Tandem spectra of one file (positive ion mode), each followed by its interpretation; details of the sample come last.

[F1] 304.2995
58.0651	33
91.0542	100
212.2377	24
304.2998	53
Ion formula C21H38N+; adduct and structure open. Class: Benzene and substituted derivatives. (p = 1.00). Retention time: 383 s. Energy setting: 50.
Fragment ions: 58.0651 C3H8N+; 91.0542 C7H7+; 212.2377 C14H30N+ (C7H8 lost); 304.2998 C21H38N+ (precursor)

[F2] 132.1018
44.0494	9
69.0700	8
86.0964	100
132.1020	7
Ion formula C6H14NO2+; adduct and structure open. Class: Carboxylic acids and derivatives. (p = 1.00). Retention time: 383 s. Energy setting: 50.
Fragment ions: 44.0494 C2H6N+ (C4H8O2 lost); 69.0700 C5H9+ (CH5NO2 lost); 86.0964 C5H12N+ (CH2O2 lost); 132.1020 C6H14NO2+ (precursor)

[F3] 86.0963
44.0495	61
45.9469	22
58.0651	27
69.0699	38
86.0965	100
Ion formula C5H12N+; adduct and structure open. Possibly formed in the source. (p = 0.99). Retention time: 383 s. Energy setting: 50.
Fragment ions: 44.0495 C2H6N+ (C3H6 lost); 58.0651 C3H8N+ (C2H4 lost); 69.0699 C5H9+ (NH3 lost); 86.0965 C5H12N+ (precursor)

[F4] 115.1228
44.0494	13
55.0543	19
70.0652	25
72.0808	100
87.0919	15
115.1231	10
C6H15N2+; most likely C6H14N2 as [M+H]+. No structure assigned. (p = 0.74). Retention time: 383 s. Energy setting: 50.
Ranked candidates for C6H14N2 [M+H]+: 2,4,5-trimethylimidazolidine, CC1NC(C)C(C)N1 0.05; 2-methyl-1,3-diazepane, CC1NCCCCN1 0.04; N'-ethenylbutane-1,4-diamine, C=CNCCCCN 0.04; 2-(aziridin-1-yl)-2-methylpropan-1-amine, CC(C)(CN)N1CC1 0.03; not listed 0.84
Fragment ions: 44.0494 C2H6N+ (C4H9N lost); 55.0543 C4H7+ (C2H8N2 lost); 70.0652 C4H8N+ (C2H7N lost); 72.0808 C4H10N+ (C2H5N lost); 87.0919 C4H11N2+ (C2H4 lost); 115.1231 C6H15N2+ (precursor)

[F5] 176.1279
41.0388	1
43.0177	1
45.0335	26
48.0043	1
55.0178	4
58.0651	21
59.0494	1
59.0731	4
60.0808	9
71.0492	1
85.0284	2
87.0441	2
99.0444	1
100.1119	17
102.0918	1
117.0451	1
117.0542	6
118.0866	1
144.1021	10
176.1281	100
Ion formula C8H18NO3+; adduct and structure open. (p = 0.99). Retention time: 384 s. Energy setting: 50.
Fragment ions: 45.0335 C2H5O+; 55.0178 C3H3O+; 58.0651 C3H8N+; 60.0808 C3H10N+; 71.0492 C4H7O+; 85.0284 C4H5O2+ (C4H13NO lost); 87.0441 C4H7O2+ (C4H11NO lost); 100.1119 C6H14N+ (C2H4O3 lost); 117.0542 C5H9O3+ (C3H9N lost); 144.1021 C7H14NO2+ (CH4O lost); 176.1281 C8H18NO3+ (precursor)

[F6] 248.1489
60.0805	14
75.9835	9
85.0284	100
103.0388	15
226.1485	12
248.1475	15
Lipid: CAR 4:0;O (C11H21NO5, [M+H]+). The places of the oxygens and of any double bond are not determined. Retention time: 384 s. Energy setting: 50.
Fragment ions: 60.0805 C3H10N+; 85.0284 C4H5O2+; 103.0388 C4H7O3+; 248.1475 C11H22NO5+ (precursor)

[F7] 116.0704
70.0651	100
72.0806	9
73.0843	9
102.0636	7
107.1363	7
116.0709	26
Proline, O=C(O)C1CCCN1; C5H9NO2, [M+H]+. No standard was run. Class: Carboxylic acids and derivatives. (p = 0.95). Retention time: 384 s. Energy setting: 50.
Ranked candidates for C5H9NO2 [M+H]+: Proline, O=C(O)C1CCCN1 0.95; not listed 0.05
Fragment ions: 70.0651 C4H8N+ pyrrolinium (proline/pyrrolidine immonium); 72.0806 C4H10N+ (CO2 lost); 116.0709 C5H10NO2+ (precursor)

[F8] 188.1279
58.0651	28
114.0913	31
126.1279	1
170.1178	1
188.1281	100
Ion formula C9H18NO3+; adduct and structure open. (p = 0.99). Retention time: 385 s. Energy setting: 50.
Fragment ions: 58.0651 C3H8N+; 114.0913 C6H12NO+ (C3H6O2 lost); 188.1281 C9H18NO3+ (precursor)

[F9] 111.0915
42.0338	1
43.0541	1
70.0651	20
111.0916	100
Ion formula C6H11N2+; adduct and structure open. (p = 0.99). Retention time: 385 s. Energy setting: 50.
Fragment ions: 43.0541 C3H7+ (C3H4N2 lost); 70.0651 C4H8N+ (C2H3N lost); 111.0916 C6H11N2+ (precursor)

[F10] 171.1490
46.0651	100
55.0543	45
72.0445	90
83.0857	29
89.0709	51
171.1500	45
3-Cyclohexyl-1,1-dimethylurea, CN(C)C(=O)NC1CCCCC1; C9H18N2O, [M+H]+. No standard was run. Class: Organic carbonic acids and derivatives. (p = 0.92). Retention time: 385 s. Energy setting: 50.
Ranked candidates for C9H18N2O [M+H]+: 3-Cyclohexyl-1,1-dimethylurea, CN(C)C(=O)NC1CCCCC1 0.92; not listed 0.08
Fragment ions: 46.0651 C2H8N+; 55.0543 C4H7+; 72.0445 C3H6NO+ (C6H13N lost); 83.0857 C6H11+ (piece *C1CCCCC1); 89.0709 C3H9N2O+ (C6H10 lost); 171.1500 C9H19N2O+ (precursor)

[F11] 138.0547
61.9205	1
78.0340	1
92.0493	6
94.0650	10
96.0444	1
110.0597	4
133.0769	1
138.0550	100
Ion formula C7H8NO2+; adduct and structure open. Class: Pyridines and derivatives. (p = 1.00). Retention time: 386 s. Energy setting: 50.
Fragment ions: 78.0340 C5H4N+ (C2H4O2 lost); 92.0493 C6H6N+ (CH2O2 lost); 94.0650 C6H8N+ (CO2 lost); 96.0444 C5H6NO+ (C2H2O lost); 110.0597 C6H8NO+ (CO lost); 138.0550 C7H8NO2+ (precursor)

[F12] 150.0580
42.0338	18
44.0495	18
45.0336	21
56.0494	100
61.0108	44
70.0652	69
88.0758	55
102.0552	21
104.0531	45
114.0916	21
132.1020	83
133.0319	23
Methionine, CSCCC(N)C(=O)O; C5H11NO2S, [M+H]+. No standard was run. Class: Carboxylic acids and derivatives. (p = 0.92). Retention time: 386 s. Energy setting: 50.
Ranked candidates for C5H11NO2S [M+H]+: Methionine, CSCCC(N)C(=O)O 0.92; not listed 0.08
Fragment ions: 42.0338 C2H4N+; 44.0495 C2H6N+; 45.0336 C2H5O+; 56.0494 C3H6N+ (C2H6O2S lost); 61.0108 C2H5S+ (C3H7NO2 lost); 70.0652 C4H8N+ (CH4O2S lost); 88.0758 C4H10NO+ (CH2OS lost); 102.0552 C4H8NO2+ (CH4S lost); 104.0531 C4H10NS+ (CH2O2 lost); 133.0319 C5H9O2S+ (NH3 lost)

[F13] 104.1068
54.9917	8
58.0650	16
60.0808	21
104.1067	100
Ion formula C5H14NO+; adduct and structure open. Class: Organonitrogen compounds. (p = 1.00). Retention time: 386 s. Energy setting: 50.
Fragment ions: 58.0650 C3H8N+ (C2H6O lost); 60.0808 C3H10N+ (C2H4O lost); 104.1067 C5H14NO+ (precursor)

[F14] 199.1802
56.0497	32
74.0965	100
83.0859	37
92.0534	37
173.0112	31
Ion formula C11H23N2O+; adduct and structure open. (p = 0.93). Retention time: 386 s. Energy setting: 50.
Ranked candidates for C11H22N2O [M+H]+: 1-butyl-3-cyclohexylurea, CCCCNC(=O)NC1CCCCC1 0.16; 1-cyclohexyl-3-(2-methylpropyl)urea, CC(C)CNC(=O)NC1CCCCC1 0.06; 1-butyl-3-(1-methylcyclopentyl)urea, CCCCNC(=O)NC1(C)CCCC1 0.04; 3-cyclohexyl-1,1-diethylurea, CCN(CC)C(=O)NC1CCCCC1 0.03; not listed 0.71
Fragment ions: 56.0497 C3H6N+; 74.0965 C4H12N+; 83.0859 C6H11+

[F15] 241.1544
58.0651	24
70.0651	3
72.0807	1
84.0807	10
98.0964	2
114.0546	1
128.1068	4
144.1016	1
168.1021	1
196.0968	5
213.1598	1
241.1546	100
Ion formula C12H21N2O3+; adduct and structure open. Class: Carboxylic acids and derivatives. (p = 1.00). Retention time: 387 s. Energy setting: 50.
Ranked candidates: N,N-dimethyl-prolyl-proline, C[N+]1(C)CCCC1C(=O)N1CCCC1C(=O)O as [M]+ 0.30; CN(C)CCC=CC(=O)N1CCCC1C(=O)O as [M+H]+ (in silico) 0.03; not listed 0.67
Fragment ions: 58.0651 C3H8N+; 70.0651 C4H8N+; 84.0807 C5H10N+; 98.0964 C6H12N+; 128.1068 C7H14NO+; 144.1016 C7H14NO2+ (C5H7NO lost); 168.1021 C9H14NO2+ (C3H7NO lost); 196.0968 C10H14NO3+ (C2H7N lost); 241.1546 C12H21N2O3+ (precursor)

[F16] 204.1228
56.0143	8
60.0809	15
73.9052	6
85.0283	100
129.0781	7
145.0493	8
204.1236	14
Ion formula C9H18NO4+; adduct and structure open. Class: Carboxylic acids and derivatives. (p = 1.00). Retention time: 387 s. Energy setting: 50.
Fragment ions: 60.0809 C3H10N+; 85.0283 C4H5O2+; 145.0493 C6H9O4+ (C3H9N lost); 204.1236 C9H18NO4+ (precursor)

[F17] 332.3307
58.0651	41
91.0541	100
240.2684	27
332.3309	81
Ion formula C23H42N+; adduct and structure open. Class: Benzene and substituted derivatives. (p = 1.00). Retention time: 387 s. Energy setting: 50.
Fragment ions: 58.0651 C3H8N+; 91.0541 C7H7+; 240.2684 C16H34N+ (C7H8 lost); 332.3309 C23H42N+ (precursor)

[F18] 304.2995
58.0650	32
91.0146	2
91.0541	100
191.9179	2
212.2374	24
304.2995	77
Ion formula C21H38N+; adduct and structure open. Class: Benzene and substituted derivatives. (p = 1.00). Retention time: 388 s. Energy setting: 50.
Fragment ions: 58.0650 C3H8N+; 91.0541 C7H7+; 212.2374 C14H30N+ (C7H8 lost); 304.2995 C21H38N+ (precursor)

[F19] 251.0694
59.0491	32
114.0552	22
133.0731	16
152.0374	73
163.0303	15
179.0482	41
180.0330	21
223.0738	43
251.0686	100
Ion formula C8H15N2O5S+; adduct and structure open. (p = 0.99). Retention time: 388 s. Energy setting: 50.
Fragment ions: 59.0491 C3H7O+; 114.0552 C5H8NO2+; 152.0374 C4H10NO3S+ (C4H5NO2 lost); 179.0482 C5H11N2O3S+ (C3H4O2 lost); 180.0330 C5H10NO4S+ (C3H5NO lost); 223.0738 C7H15N2O4S+ (CO lost); 251.0686 C8H15N2O5S+ (precursor)

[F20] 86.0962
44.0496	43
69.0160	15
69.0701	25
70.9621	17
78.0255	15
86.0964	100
Ion formula C5H12N+; adduct and structure open. Possibly formed in the source. (p = 1.00). Retention time: 388 s. Energy setting: 50.
Fragment ions: 44.0496 C2H6N+ (C3H6 lost); 69.0701 C5H9+ (NH3 lost); 86.0964 C5H12N+ (precursor)

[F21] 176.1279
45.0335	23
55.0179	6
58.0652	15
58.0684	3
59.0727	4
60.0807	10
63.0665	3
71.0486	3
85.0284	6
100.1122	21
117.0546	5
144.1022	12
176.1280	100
Ion formula C8H18NO3+; adduct and structure open. (p = 0.99). Retention time: 388 s. Energy setting: 50.
Fragment ions: 45.0335 C2H5O+; 55.0179 C3H3O+; 58.0652 C3H8N+; 60.0807 C3H10N+; 71.0486 C4H7O+; 85.0284 C4H5O2+ (C4H13NO lost); 100.1122 C6H14N+ (C2H4O3 lost); 117.0546 C5H9O3+ (C3H9N lost); 144.1022 C7H14NO2+ (CH4O lost); 176.1280 C8H18NO3+ (precursor)

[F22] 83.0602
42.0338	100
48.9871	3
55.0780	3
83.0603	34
Ion formula C4H7N2+; adduct and structure open. (p = 1.00). Retention time: 389 s. Energy setting: 50.
Fragment ions: 42.0338 C2H4N+ (C2H3N lost); 83.0603 C4H7N2+ (precursor)

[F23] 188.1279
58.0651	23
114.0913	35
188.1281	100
Ion formula C9H18NO3+; adduct and structure open. (p = 0.99). Retention time: 389 s. Energy setting: 50.
Fragment ions: 58.0651 C3H8N+; 114.0913 C6H12NO+ (C3H6O2 lost); 188.1281 C9H18NO3+ (precursor)

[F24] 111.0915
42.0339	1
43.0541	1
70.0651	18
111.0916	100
Ion formula C6H11N2+; adduct and structure open. (p = 0.99). Retention time: 389 s. Energy setting: 50.
Fragment ions: 42.0339 C2H4N+ (C4H7N lost); 43.0541 C3H7+ (C3H4N2 lost); 70.0651 C4H8N+ (C2H3N lost); 111.0916 C6H11N2+ (precursor)

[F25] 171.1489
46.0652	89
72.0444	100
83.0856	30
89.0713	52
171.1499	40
3-Cyclohexyl-1,1-dimethylurea, CN(C)C(=O)NC1CCCCC1; C9H18N2O, [M+H]+. No standard was run. Class: Organic carbonic acids and derivatives. (p = 0.92). Retention time: 390 s. Energy setting: 50.
Ranked candidates for C9H18N2O [M+H]+: 3-Cyclohexyl-1,1-dimethylurea, CN(C)C(=O)NC1CCCCC1 0.92; not listed 0.08
Fragment ions: 46.0652 C2H8N+; 72.0444 C3H6NO+ (C6H13N lost); 83.0856 C6H11+ (piece *C1CCCCC1); 89.0713 C3H9N2O+ (C6H10 lost); 171.1499 C9H19N2O+ (precursor)

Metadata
Mass spectrometer: Thermo Orbitrap Exploris 240
This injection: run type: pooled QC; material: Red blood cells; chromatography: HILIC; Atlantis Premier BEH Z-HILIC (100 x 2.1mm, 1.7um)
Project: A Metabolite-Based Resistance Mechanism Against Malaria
